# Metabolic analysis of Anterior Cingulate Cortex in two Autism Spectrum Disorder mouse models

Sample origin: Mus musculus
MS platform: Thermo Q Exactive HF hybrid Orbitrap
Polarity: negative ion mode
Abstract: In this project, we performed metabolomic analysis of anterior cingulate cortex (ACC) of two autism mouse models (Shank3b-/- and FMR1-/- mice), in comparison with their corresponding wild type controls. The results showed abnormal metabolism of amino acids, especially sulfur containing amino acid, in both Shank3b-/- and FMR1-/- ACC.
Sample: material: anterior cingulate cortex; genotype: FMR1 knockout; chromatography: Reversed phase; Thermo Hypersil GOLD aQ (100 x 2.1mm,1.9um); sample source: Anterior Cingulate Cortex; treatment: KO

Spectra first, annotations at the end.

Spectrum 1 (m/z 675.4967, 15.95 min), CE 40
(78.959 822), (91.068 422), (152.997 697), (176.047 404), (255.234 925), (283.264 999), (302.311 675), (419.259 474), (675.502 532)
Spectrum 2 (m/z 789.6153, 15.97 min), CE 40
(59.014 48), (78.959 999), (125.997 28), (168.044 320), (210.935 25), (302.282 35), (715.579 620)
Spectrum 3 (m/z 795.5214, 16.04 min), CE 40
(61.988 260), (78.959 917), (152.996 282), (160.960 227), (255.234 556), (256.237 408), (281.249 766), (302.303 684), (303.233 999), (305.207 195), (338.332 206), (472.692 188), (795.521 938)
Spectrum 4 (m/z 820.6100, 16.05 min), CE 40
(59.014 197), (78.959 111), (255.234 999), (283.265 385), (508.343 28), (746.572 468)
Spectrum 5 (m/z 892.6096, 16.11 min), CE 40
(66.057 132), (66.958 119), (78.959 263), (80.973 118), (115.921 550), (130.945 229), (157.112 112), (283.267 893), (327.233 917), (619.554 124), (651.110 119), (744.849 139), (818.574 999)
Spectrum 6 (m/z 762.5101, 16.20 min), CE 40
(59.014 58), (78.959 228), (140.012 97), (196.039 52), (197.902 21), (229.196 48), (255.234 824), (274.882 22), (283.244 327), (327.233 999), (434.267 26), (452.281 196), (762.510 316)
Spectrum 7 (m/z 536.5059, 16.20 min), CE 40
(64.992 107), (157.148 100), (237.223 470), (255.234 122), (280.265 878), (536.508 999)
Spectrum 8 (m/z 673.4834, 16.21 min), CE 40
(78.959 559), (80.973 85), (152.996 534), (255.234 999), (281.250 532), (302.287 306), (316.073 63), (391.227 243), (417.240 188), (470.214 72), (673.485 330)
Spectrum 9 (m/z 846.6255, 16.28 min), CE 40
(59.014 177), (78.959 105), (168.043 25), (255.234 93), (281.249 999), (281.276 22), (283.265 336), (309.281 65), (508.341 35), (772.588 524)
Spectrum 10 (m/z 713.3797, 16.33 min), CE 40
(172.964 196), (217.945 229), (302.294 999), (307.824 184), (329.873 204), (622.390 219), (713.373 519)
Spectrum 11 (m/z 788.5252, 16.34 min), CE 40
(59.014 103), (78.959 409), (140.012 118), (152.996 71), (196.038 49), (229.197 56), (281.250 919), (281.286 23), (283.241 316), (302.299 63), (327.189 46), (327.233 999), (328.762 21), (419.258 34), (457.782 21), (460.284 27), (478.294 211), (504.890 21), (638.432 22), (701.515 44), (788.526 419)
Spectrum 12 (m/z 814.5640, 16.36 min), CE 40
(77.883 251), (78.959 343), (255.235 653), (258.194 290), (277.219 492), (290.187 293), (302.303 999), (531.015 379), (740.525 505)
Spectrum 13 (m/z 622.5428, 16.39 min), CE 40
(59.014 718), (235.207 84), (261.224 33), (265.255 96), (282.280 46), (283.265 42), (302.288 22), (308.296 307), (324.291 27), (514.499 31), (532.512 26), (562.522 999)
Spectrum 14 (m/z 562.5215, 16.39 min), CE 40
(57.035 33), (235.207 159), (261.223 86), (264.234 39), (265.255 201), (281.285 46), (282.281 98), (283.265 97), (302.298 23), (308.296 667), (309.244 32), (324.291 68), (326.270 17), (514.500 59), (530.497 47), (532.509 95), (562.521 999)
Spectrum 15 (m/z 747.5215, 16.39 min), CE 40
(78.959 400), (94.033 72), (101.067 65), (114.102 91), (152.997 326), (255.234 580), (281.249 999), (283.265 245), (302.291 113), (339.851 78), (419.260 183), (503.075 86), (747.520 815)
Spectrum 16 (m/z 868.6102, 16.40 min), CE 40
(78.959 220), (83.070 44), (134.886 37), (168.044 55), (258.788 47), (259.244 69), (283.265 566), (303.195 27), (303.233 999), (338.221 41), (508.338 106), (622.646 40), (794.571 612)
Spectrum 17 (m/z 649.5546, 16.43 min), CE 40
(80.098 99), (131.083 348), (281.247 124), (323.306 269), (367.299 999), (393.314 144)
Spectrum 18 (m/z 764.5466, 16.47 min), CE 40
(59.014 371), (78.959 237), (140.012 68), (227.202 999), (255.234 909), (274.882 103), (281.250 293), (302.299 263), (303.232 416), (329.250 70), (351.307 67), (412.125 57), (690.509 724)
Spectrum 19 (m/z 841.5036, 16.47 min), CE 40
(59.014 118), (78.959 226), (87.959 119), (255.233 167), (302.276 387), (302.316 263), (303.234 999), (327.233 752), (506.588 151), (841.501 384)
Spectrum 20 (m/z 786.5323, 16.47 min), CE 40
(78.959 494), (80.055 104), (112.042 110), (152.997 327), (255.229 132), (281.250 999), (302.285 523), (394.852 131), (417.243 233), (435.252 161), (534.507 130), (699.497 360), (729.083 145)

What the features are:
1 (675.4967): Level 3: PA 16:0_18:0 | C37H73O8P | [M-H]-.
Fragment ions: 675.502 precursor | 419.259 C21H40O6P- | 283.264 C18H35O2- | 255.234 C16H31O2- | 152.997 C3H6O5P- | 78.959 O3P-
2 (789.6153): [M+CH3COO]- of SM 36:1;O2, C41H83N2O6P.
Fragment ions: 715.579 C40H80N2O6P- (C3H6O2 lost) | 168.044 C4H11NO4P- | 78.959 O3P- | 59.014 C2H3O2-
3 (795.5214): PG 18:1_20:4, C44H77O10P, [M-H]-; phosphatidylglycerol (or its isomer BMP) by its class-specific fragments. Chain lengths come from the fragments; sn-positions and double-bond positions are open.
Fragment ions: 795.521 precursor | 281.249 C18H33O2- | 255.234 C16H31O2- | 152.996 C3H6O5P- | 78.959 O3P-
4 (820.6100): Lipid: PC 16:0_18:0 (C42H84NO8P, [M+CH3COO]-).
Fragment ions: 746.572 C41H81NO8P- (C3H6O2 lost) | 283.265 C18H35O2- | 255.234 C16H31O2- | 78.959 O3P- | 59.014 C2H3O2-
5 (892.6096): Head-group and chain ions give phosphatidylcholine: PC 18:0_22:6, C48H84NO8P, [M+CH3COO]-.
Fragment ions: 818.574 C47H81NO8P- (C3H6O2 lost) | 619.554 C36H75O7- | 327.233 C22H31O2- | 78.959 O3P-
6 (762.5101): Level 3: PE 16:0_22:6 | C43H74NO8P | [M-H]-.
Fragment ions: 762.510 precursor | 327.233 C22H31O2- | 283.244 C21H31- | 255.234 C16H31O2- | 229.196 C17H25- | 196.039 C5H11NO5P- | 140.012 C2H7NO4P- | 78.959 O3P- | 59.014 C2H3O2-
7 (536.5059): The ion is C34H66NO3-. Class: Sphingolipids.
Fragment ions: 536.508 precursor | 280.265 C18H34NO- | 255.234 C16H31O2- | 237.223 C16H29O-
8 (673.4834): Head-group and chain ions give phosphatidic acid: PA 16:0_18:1, C37H71O8P, [M-H]-.
Fragment ions: 673.485 precursor | 391.227 C19H36O6P- | 281.250 C18H33O2- | 255.234 C16H31O2- | 152.996 C3H6O5P- | 78.959 O3P-
9 (846.6255): phosphatidylcholine; PC 18:0_18:1; C44H86NO8P; [M+CH3COO]-.
Fragment ions: 772.588 C43H83NO8P- (C3H6O2 lost) | 309.281 C20H37O2- | 283.265 C18H35O2- | 281.249 C18H33O2- | 255.234 C16H31O2- | 78.959 O3P- | 59.014 C2H3O2-
10 (713.3797): Not annotated.
11 (788.5252): Head-group and chain ions give phosphatidylethanolamine: PE 18:1_22:6, C45H76NO8P, [M-H]-.
Fragment ions: 788.526 precursor | 327.233 C22H31O2- | 281.250 C18H33O2- | 229.197 C17H25- | 196.038 C5H11NO5P- | 152.996 C3H6O5P- | 140.012 C2H7NO4P- | 78.959 O3P- | 59.014 C2H3O2-
12 (814.5640): Fragments are those of a phosphatidylcholine. Mass fits PC 16:0_18:3, C42H78NO8P, as [M+CH3COO]-.
Fragment ions: 740.525 C41H75NO8P- (C3H6O2 lost) | 277.219 C18H29O2- | 78.959 O3P-
13 (622.5428): The ion is C38H72NO5-. Class: Fatty Acyls.
Fragment ions: 562.522 C36H68NO3- (C2H4O2 lost) | 308.296 C20H38NO- | 283.265 C18H35O2- | 282.280 C18H36NO- | 265.255 C18H33O- | 235.207 C16H27O- | 59.014 C2H3O2-
14 (562.5215): The ion is C36H68NO3-.
Fragment ions: 562.521 precursor | 530.497 C35H64NO2- (CH4O lost) | 514.500 C35H64NO- (CH4O2 lost) | 324.291 C20H38NO2- | 309.244 C19H33O3- | 308.296 C20H38NO- | 283.265 C18H35O2- | 282.281 C18H36NO- | 281.285 C19H37O- | 265.255 C18H33O- | 264.234 C17H30NO- | 261.223 C18H29O- | 235.207 C16H27O- | 57.035 C3H5O-
15 (747.5215): PG 16:0_18:1, C40H77O10P, [M-H]-; phosphatidylglycerol (or its isomer BMP) by its class-specific fragments.
Fragment ions: 747.520 precursor | 283.265 C18H35O2- | 281.249 C18H33O2- | 255.234 C16H31O2- | 152.997 C3H6O5P- | 78.959 O3P-
16 (868.6102): Fragments are those of a phosphatidylcholine. Mass fits PC 18:0_20:4, C46H84NO8P, as [M+CH3COO]-.
Fragment ions: 794.571 C45H81NO8P- (C3H6O2 lost) | 303.233 C20H31O2- | 283.265 C18H35O2- | 259.244 C19H31- | 168.044 C4H11NO4P- | 78.959 O3P-
17 (649.5546): Likely formula C39H74N2O5 ([M-H]-, ion C39H73N2O5-). Class: Carboxylic acids and derivatives.
Fragment ions: 393.314 C23H41N2O3- | 367.299 C21H39N2O3- | 131.083 C5H11N2O2-
Structure candidates for C39H74N2O5 [M-H]-, most likely first: 0.30 CCCCCCCCC=CCCCCCCCC(=O)OC(CCCCCCCC)CCCCCCC(=O)NC(CCCN)C(=O)O | 0.06 CCCCCCCCC=CCCCCCCCC(=O)OC(CCCCCCCCCCCCC)CC(=O)NC(CCCN)C(=O)O (in silico) | 0.64 none of these
18 (764.5466): PC 14:0_16:0, C38H76NO8P, [M+CH3COO]-; phosphatidylcholine by its class-specific fragments.
Fragment ions: 690.509 C37H73NO8P- (C3H6O2 lost) | 351.307 C26H39- | 329.250 C22H33O2- | 281.250 C18H33O2- | 255.234 C16H31O2- | 227.202 C14H27O2- | 140.012 C2H7NO4P- | 78.959 O3P- | 59.014 C2H3O2-
19 (841.5036): Ion formula probably C48H74O10P-.
Fragment ions: 841.501 precursor | 327.233 C22H31O2- | 303.234 C20H31O2- | 255.233 C16H31O2- | 78.959 O3P- | 59.014 C2H3O2-
20 (786.5323): Fragments are those of a phosphatidylserine. Mass fits PS 18:1_18:1, C42H78NO10P, as [M-H]-.
Fragment ions: 699.497 C39H72O8P- (C3H5NO2 lost) | 534.507 C38H64N- | 435.252 C21H40O7P- | 417.243 C21H38O6P- | 302.285 C21H36N- | 281.250 C18H33O2- | 152.997 C3H6O5P- | 78.959 O3P-
